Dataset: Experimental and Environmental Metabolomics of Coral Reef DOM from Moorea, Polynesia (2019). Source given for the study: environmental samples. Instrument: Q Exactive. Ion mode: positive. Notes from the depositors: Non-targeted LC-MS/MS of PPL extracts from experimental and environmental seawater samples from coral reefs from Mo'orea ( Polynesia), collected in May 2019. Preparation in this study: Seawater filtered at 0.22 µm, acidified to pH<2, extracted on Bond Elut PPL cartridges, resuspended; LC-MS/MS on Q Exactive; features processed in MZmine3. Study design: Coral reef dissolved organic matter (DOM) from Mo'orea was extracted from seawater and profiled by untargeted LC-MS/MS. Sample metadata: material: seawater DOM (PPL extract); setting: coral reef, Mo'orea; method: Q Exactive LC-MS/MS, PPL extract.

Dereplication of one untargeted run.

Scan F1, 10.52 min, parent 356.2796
81.070 28
83.086 21
89.060 252
91.054 20
93.070 86 C7H9+
95.049 63 C6H7O+
95.086 32
107.086 36
109.101 35
113.060 28
119.086 23
121.065 581 C8H9O+
121.101 24
123.081 20
133.065 20
133.086 164
139.075 71 C8H11O2+
139.112 20
147.080 41 C10H11O+
161.133 20
165.091 483 C10H13O2+
177.127 20
183.103 23
209.117 39
221.154 48
227.107 54
227.128 999 C12H19O4+
320.256 277
ID: C20H38NO4+; most likely C20H34O4 as [M+NH4]+. No structure assigned. (p = 0.96).
Structure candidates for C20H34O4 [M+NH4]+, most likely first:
0.49 CC(C)(C)CC(C)(C)c1ccc(OCCOCCOCCO)cc1
0.51 not listed

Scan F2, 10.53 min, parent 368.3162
81.070 117 C6H9+
85.065 81 C5H9O+
91.054 71 C7H7+
93.070 89 C7H9+
95.049 77 C6H7O+
95.086 134 C7H11+
105.070 64 C8H9+
107.086 999 C8H11+
109.101 104 C8H13+
119.086 54 C9H11+
121.101 64
123.117 91 C9H15+
133.101 206 C10H13+
140.107 90 C8H14NO+
150.127 59 C10H16N+
151.112 294 C10H15O+
154.123 185 C9H16NO+
158.118 71 C8H16NO2+
165.127 71 C11H17O+
168.138 145 C10H18NO+
169.122 119 C10H17O2+
172.133 60 C9H18NO2+
186.149 173 C10H20NO2+
189.091 59
200.201 165 C12H26NO+
273.221 95 C19H29O+ loss of C3H13NO2
333.243 57
333.279 69 C22H37O2+ loss of H2O + NH3
ID: Tentative composition C22H42NO3+. (p = 0.52)

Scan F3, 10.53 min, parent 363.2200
77.006 34
85.101 278 C6H13+
99.117 22
105.001 999 C3H5O2S+
113.133 14
123.011 18
169.195 12
177.022 210 C6H9O4S+
195.032 34
241.216 18
363.219 15 C18H35O5S+ (precursor)
ID: C18H35O5S+; most likely C18H34O5S as [M+H]+. No structure assigned. (p = 0.98).
Structure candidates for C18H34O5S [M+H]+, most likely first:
0.12 CCCCCCCCCCCCOC(=O)CCS(=O)CCC(=O)O (in silico)
0.88 not listed

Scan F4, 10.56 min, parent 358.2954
75.044 244 C3H7O2+
81.070 69 C6H9+
83.086 26
91.054 37
93.070 44 C7H9+
95.086 96 C7H11+
97.065 24
97.101 24
107.086 24
109.101 844 C8H13+
111.080 34
111.117 30
119.086 90 C9H11+
121.101 52
137.096 108 C9H13O+
139.112 167 C9H15O+
154.123 621 C9H16NO+
155.107 688 C9H15O2+
156.138 236 C9H18NO+
157.122 19
172.133 999 C9H18NO2+
173.117 831 C9H17O3+
174.149 96 C9H20NO2+
213.148 34
228.160 18
229.144 141 C12H21O4+
246.170 94 C12H24NO4+
358.295 43 C20H40NO4+ (precursor)
ID: Composition C20H40NO4+; not identified further. (p = 0.93)

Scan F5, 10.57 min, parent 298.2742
81.070 839 C6H9+
83.086 454 C6H11+
85.101 286 C6H13+
93.070 152 C7H9+
95.086 999 C7H11+
97.101 498 C7H13+
107.086 127 C8H11+
109.101 492 C8H13+
111.080 97 C7H11O+
111.117 206 C8H15+
119.086 202 C9H11+
121.101 160
123.117 264 C9H15+
133.101 208 C10H13+
135.117 114 C10H15+
137.133 212 C10H17+
141.127 96 C9H17O+
147.117 151 C11H15+
151.112 97 C10H15O+
155.143 477 C10H19O+
161.133 131 C12H17+
163.148 111 C12H19+
175.148 112
245.227 389 C18H29+ loss of 2 H2O + NH3
253.253 113 C17H33O+ loss of CH3NO
263.237 347 C18H31O+ loss of H2O + NH3
281.248 209 C18H33O2+ loss of NH3
298.276 236 C18H36NO2+ (precursor)
ID: Composition C18H36NO2+; not identified further. (p = 1.00)

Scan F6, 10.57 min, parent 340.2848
79.054 13
81.070 37 C6H9+
93.070 13
95.086 274 C7H11+
97.065 11
97.101 133 C7H13+
105.070 12
107.086 18
109.101 25 C8H13+
112.112 22
121.101 12
122.097 30
123.081 45 C8H11O+
123.117 11 C9H15+
133.101 11
140.107 999 C8H14NO+
141.091 10 C8H13O2+
154.123 25
158.118 881 C8H16NO2+
161.096 13
172.133 12
186.149 18
305.248 17 C20H33O2+ loss of H2O + NH3
ID: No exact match. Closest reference: GABA-C12:0, CCCCCCCCCCCC(=O)NCCCC(=O)O ([M+H]+ 286.2377), shifted by +54.0470 (+C4H6). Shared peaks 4, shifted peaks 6. So [M+H]+ of C20H37NO3. The scaffold is a hypothesis.

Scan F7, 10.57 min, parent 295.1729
79.054 96 C6H7+
81.070 79 C6H9+
87.026 37
91.054 72 C7H7+
93.070 96 C7H9+
95.086 74 C7H11+
105.033 50 C7H5O+
105.070 316 C8H9+
107.086 275 C8H11+
109.065 87 C7H9O+
109.101 70 C8H13+
119.086 45 C9H11+
121.101 178
122.109 65
123.117 47 C9H15+
131.086 152 C10H11+
133.065 377 C9H9O+
134.073 164 C9H10O+•
135.080 999 C9H11O+
149.096 183 C10H13O+
151.075 193 C9H11O2+
165.037 429 C9H9OS+
167.053 115 C9H11OS+
167.107 78 C10H15O2+
179.053 137 C10H11OS+
245.227 42
277.161 233 C17H25OS+ loss of H2O
295.171 197 C17H27O2S+ (precursor)
ID: Composition C17H27O2S+; not identified further. (p = 0.91)

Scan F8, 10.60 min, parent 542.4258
81.070 43 C6H9+
83.086 50 C6H11+
85.065 57 C5H9O+
85.101 278 C6H13+
87.044 79 C4H7O2+
89.060 999 C4H9O2+
93.070 54 C7H9+
95.086 33
105.070 35
107.086 72 C8H11+
109.065 34
117.091 47 C6H13O2+
121.101 41
123.117 33
131.086 36
131.107 135 C7H15O2+
133.086 373 C6H13O3+
149.060 42 C9H9O2+
149.096 44 C10H13O+
151.112 39
153.091 50 C9H13O2+
163.076 68 C10H11O2+
167.107 36
177.113 87 C8H17O4+
229.216 162 C14H29O2+
239.149 79 C10H23O6+
273.243 49 C16H33O3+
287.258 33
ID: C27H60NO9+; most likely C27H56O9 as [M+NH4]+. No structure assigned. (p = 0.93).
Structure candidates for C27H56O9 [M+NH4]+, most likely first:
0.52 CCCCCCCCCCCOCCOCCOCCOCCOCCOCCOCCOCCO
0.48 not listed

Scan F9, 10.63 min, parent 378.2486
111.008 54 C5H3O3+
129.018 999 C5H5O4+
139.003 46
157.013 62 C6H5O5+
185.081 624 C9H13O4+
259.154 124 C13H23O5+
ID: Level 2: Tributyl citrate | C18H32O7 | [M+NH4]+ | CCCCOC(=O)CC(O)(CC(=O)OCCCC)C(=O)OCCCC

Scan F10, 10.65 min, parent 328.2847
81.070 435 C6H9+
83.086 179 C6H11+
85.065 350 C5H9O+
93.070 125 C7H9+
95.086 446 C7H11+
97.065 101 C6H9O+
107.086 103 C8H11+
109.101 509 C8H13+
111.117 105 C8H15+
119.086 118 C9H11+
121.101 143
123.117 108 C9H15+
127.112 614 C8H15O+
147.117 388 C11H15+
149.133 335 C11H17+
155.107 147 C9H15O2+
165.128 371 C11H17O+
167.143 301 C11H19O+
172.133 207 C9H18NO2+
173.117 238 C9H17O3+
183.138 322 C11H19O2+
184.170 999 C11H22NO+
200.165 800 C11H22NO2+
201.148 213 C11H21O3+
202.180 89 C11H24NO2+
256.227 81 C15H30NO2+ loss of C4H8O
311.258 189 C19H35O3+ loss of NH3
328.289 150
ID: Composition C19H38NO3+; not identified further. (p = 1.00)

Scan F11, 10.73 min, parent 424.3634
81.070 120 C6H9+
83.086 64 C6H11+
85.065 51 C5H9O+
85.101 170 C6H13+
89.060 803
93.070 80 C7H9+
95.086 129 C7H11+
97.101 71 C7H13+
107.086 85 C8H11+
109.101 120 C8H13+
111.080 50 C7H11O+
119.086 58 C9H11+
121.101 63
123.117 87 C9H15+
133.086 590
149.024 71
154.123 81 C9H16NO+
163.076 83
169.122 69 C10H17O2+
177.112 103
196.170 999 C12H22NO+
210.185 116 C13H24NO+
214.180 676 C12H24NO2+
228.196 57 C13H26NO2+
239.149 516 C10H23O6+
383.204 85
406.331 103
407.337 144 C22H47O6+ loss of NH3
ID: Composition C22H50NO6+; not identified further. (p = 1.00)

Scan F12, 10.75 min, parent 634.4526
85.101 188 C6H13+
87.044 210 C4H7O2+
89.060 999 C4H9O2+
93.070 61 C7H9+
105.034 67
105.070 43
107.086 57
119.086 44 C9H11+
121.065 210 C8H9O+
131.070 80 C6H11O3+
133.086 757 C6H13O3+
135.080 84 C9H11O+
147.081 126 C10H11O+
149.060 113
149.096 114 C10H13O+
163.075 258
163.112 66 C11H15O+
165.091 146 C10H13O2+
167.106 49
175.096 48 C8H15O4+
177.112 197 C8H17O4+
191.107 48 C12H15O2+
209.118 70 C12H17O3+
247.206 250 C17H27O+
291.232 407 C19H31O2+
335.258 81 C21H35O3+
617.427 112 C33H61O10+ loss of NH3
634.454 60 C33H64NO10+ (precursor)
ID: C33H60O10, [M+NH4]+: Nonoxynol-9 or an isomer (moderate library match). C(COCCOCCOCCOc1ccc(CCCCCCCCC)cc1)OCCOCCOCCOCCOCCO

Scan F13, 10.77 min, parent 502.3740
85.101 214 C6H13+
87.044 77 C4H7O2+
89.060 999
91.054 48 C7H7+
93.070 96 C7H9+
105.070 41 C8H9+
107.086 173 C8H11+
109.065 48 C7H9O+
121.065 588 C8H9O+
121.101 68
131.086 146 C10H11+
133.086 676
135.080 41 C9H11O+
147.080 136 C10H11O+
149.096 262 C10H13O+
163.075 95 C10H11O2+
163.112 44 C11H15O+
165.091 437 C10H13O2+
167.107 221 C10H15O2+
177.112 156
209.117 144 C12H17O3+
247.033 79
247.206 257 C17H27O+
271.154 52 C14H23O5+
291.232 351
335.259 45
359.207 452 C18H31O7+
485.348 220 C27H49O7+ loss of NH3
ID: Composition C27H52NO7+; not identified further. (p = 1.00)

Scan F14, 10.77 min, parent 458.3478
85.101 252 C6H13+
87.044 47 C4H7O2+
89.060 954
91.054 40 C7H7+
93.070 131 C7H9+
95.049 35
107.086 40 C8H11+
119.049 30
119.086 30
121.065 956 C8H9O+
121.101 56
133.086 690
135.080 37
147.080 129 C10H11O+
149.096 61 C10H13O+
154.123 117 C9H16NO+
163.112 37
165.091 618 C10H13O2+
177.112 103
209.117 243 C12H17O3+
227.128 60 C12H19O4+
247.206 223 C17H27O+
248.165 35
249.014 53
271.154 50 C14H23O5+
291.232 207
315.180 999 C16H27O6+
441.321 206 C25H45O6+ loss of NH3
ID: Composition C25H48NO6+; not identified further. Class: Benzene and substituted derivatives. (p = 1.00)

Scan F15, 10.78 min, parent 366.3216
81.070 59 C6H9+
83.086 63 C6H11+
85.101 478 C6H13+
89.060 999
93.070 67 C7H9+
95.049 59 C6H7O+
95.086 80 C7H11+
99.117 50 C7H15+
107.070 47 C4H11O3+
107.086 85 C8H11+
109.101 52 C8H13+
113.060 47 C6H9O2+
119.086 45 C9H11+
121.101 49
124.112 79
133.086 335
133.101 46 C10H13+
139.111 59 C9H15O+
149.023 681
151.097 95 C6H15O4+
177.112 47
184.134 48 C10H18NO2+
195.123 273 C8H19O5+
219.065 130
289.122 57
334.272 68
349.296 303 C19H41O5+ loss of NH3
366.317 282 C19H44NO5+ (precursor)
ID: C19H44NO5+; most likely C19H40O5 as [M+NH4]+. No structure assigned. Class: Organooxygen compounds. (p = 0.96)

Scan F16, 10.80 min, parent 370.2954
81.070 17
85.101 228 C6H13+
89.060 292
91.054 31
93.070 109 C7H9+
95.049 45 C6H7O+
95.086 19
107.086 15
109.101 17
119.049 11
119.086 12
121.065 798 C8H9O+
123.117 12
133.086 203
139.075 82 C8H11O2+
147.081 50 C10H11O+
163.112 11
165.091 591 C10H13O2+
168.138 11
169.142 11
170.118 14
183.102 26
200.201 14
209.117 41
227.128 999 C12H19O4+
247.206 14
291.233 13
325.330 34
ID: C21H40NO4+; most likely C21H36O4 as [M+NH4]+. No structure assigned. (p = 0.99).
Structure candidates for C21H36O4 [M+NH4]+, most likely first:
0.29 CCCCCCC(C)(C)c1ccc(OCCOCCOCCO)cc1
0.71 not listed

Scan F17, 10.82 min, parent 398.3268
81.070 421 C6H9+
83.086 410 C6H11+
85.065 200 C5H9O+
93.070 413 C7H9+
95.049 250 C6H7O+
95.086 546 C7H11+
97.065 197 C6H9O+
105.033 607 C7H5O+
107.086 541 C8H11+
109.065 176 C7H9O+
109.101 389 C8H13+
111.081 558 C7H11O+
119.085 302 C9H11+
121.065 195 C8H9O+
121.101 366
123.117 245 C9H15+
129.091 437 C7H13O2+
133.101 260 C10H13+
135.117 266 C10H15+
139.123 392
145.101 241 C11H13+
149.060 850 C9H9O2+
151.112 215 C10H15O+
159.117 295 C12H15+
161.132 199 C12H17+
163.076 999 C10H11O2+
175.148 207 C13H19+
201.148 244 C11H21O3+
ID: Tentative composition C23H44NO4+. (p = 0.80)

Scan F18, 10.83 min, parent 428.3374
81.070 24
85.065 22
85.101 108 C6H13+
91.054 10
93.070 37
95.086 27
99.080 11
107.086 16
109.101 12
117.055 33
123.117 13
126.092 13
137.133 27
147.117 11
151.112 12
155.143 24
159.117 10
165.128 11
173.153 10
182.154 30
200.165 16
201.148 10
215.164 12
229.180 999 C13H25O3+
ID: Tentative composition C24H46NO5+. (p = 0.88)

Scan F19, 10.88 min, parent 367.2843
81.070 44 C6H9+
85.029 37
85.065 47 C5H9O+
93.070 44 C7H9+
95.049 999 C6H7O+
95.086 58 C7H11+
97.065 178 C6H9O+
105.070 61 C8H9+
107.086 59 C8H11+
109.101 99 C8H13+
111.117 64 C8H15+
113.060 740 C6H9O2+
119.086 124 C9H11+
121.101 273
133.101 48 C10H13+
143.086 66 C11H11+
145.101 158 C11H13+
147.081 39
157.102 38
159.117 77 C12H15+
161.096 57 C11H13O+
161.133 97 C12H17+
163.112 65 C11H15O+
165.091 33
175.148 33
185.133 171 C14H17+
203.143 193
221.154 254 C14H21O2+
ID: Composition C22H39O4+; not identified further. (p = 0.95)

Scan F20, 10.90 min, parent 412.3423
85.065 34
93.070 27
95.049 999 C6H7O+
95.085 28
97.065 297 C6H9O+
105.070 28
107.086 35
109.101 75 C8H13+
111.117 44 C8H15+
113.060 720 C6H9O2+
119.086 65 C9H11+
121.101 229
127.112 46 C8H15O+
129.127 51 C8H17O+
133.101 41 C10H13+
143.086 26
145.101 82 C11H13+
147.081 37
159.117 53 C12H15+
161.133 59 C12H17+
163.112 51 C11H15O+
165.091 32
185.133 110 C14H17+
203.143 205 C14H19O+
221.154 645 C14H21O2+
223.169 232 C14H23O2+
239.164 226 C14H23O3+
367.285 175 C22H39O4+ loss of C2H7N
ID: Composition C24H46NO4+; not identified further. (p = 0.92)

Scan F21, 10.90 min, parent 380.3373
83.086 40 C6H11+
85.101 243 C6H13+
87.044 60 C4H7O2+
87.081 23
89.060 999
97.101 14
99.117 18
103.075 39
107.070 44 C4H11O3+
129.091 12
131.107 118 C7H15O2+
133.086 208
141.164 16
147.102 24
151.097 40 C6H15O4+
177.112 38
185.190 11
195.123 460 C8H19O5+
229.216 105
243.232 29
287.258 75 C17H35O3+ loss of C3H11NO2
363.311 108 C20H43O5+ loss of NH3
380.333 13 C20H46NO5+ (precursor)
ID: [M+NH4]+ of C20H42O5: 3,6,9,12-Tetraoxatetracosan-1-ol, CCCCCCCCCCCCOCCOCCOCCOCCO, or an isomer much like it. Class: Organooxygen compounds. (p = 0.91).
Structure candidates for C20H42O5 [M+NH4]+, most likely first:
0.32 3,6,9,12-Tetraoxatetracosan-1-ol, CCCCCCCCCCCCOCCOCCOCCOCCO
0.07 CCCCCCCCCCOCCOCCOCC(C)OCC(C)O (in silico)
0.61 not listed

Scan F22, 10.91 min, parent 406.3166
81.070 18
85.065 12
95.086 104 C7H11+
97.101 10
103.075 138 C5H11O2+
109.101 20
111.117 39
123.081 12
125.096 12
127.112 63 C8H15O+
129.018 42 C5H5O4+
129.128 30
141.091 12
159.102 11
169.122 111 C10H17O2+
185.083 37
185.117 999 C10H17O3+
199.133 72 C11H19O3+
245.175 46 C13H25O4+
261.170 32
263.185 22
269.212 21
313.238 132 C18H33O4+ loss of C3H11NO2
ID: C21H44NO6+; most likely C21H40O6 as [M+NH4]+. No structure assigned. (p = 0.96)
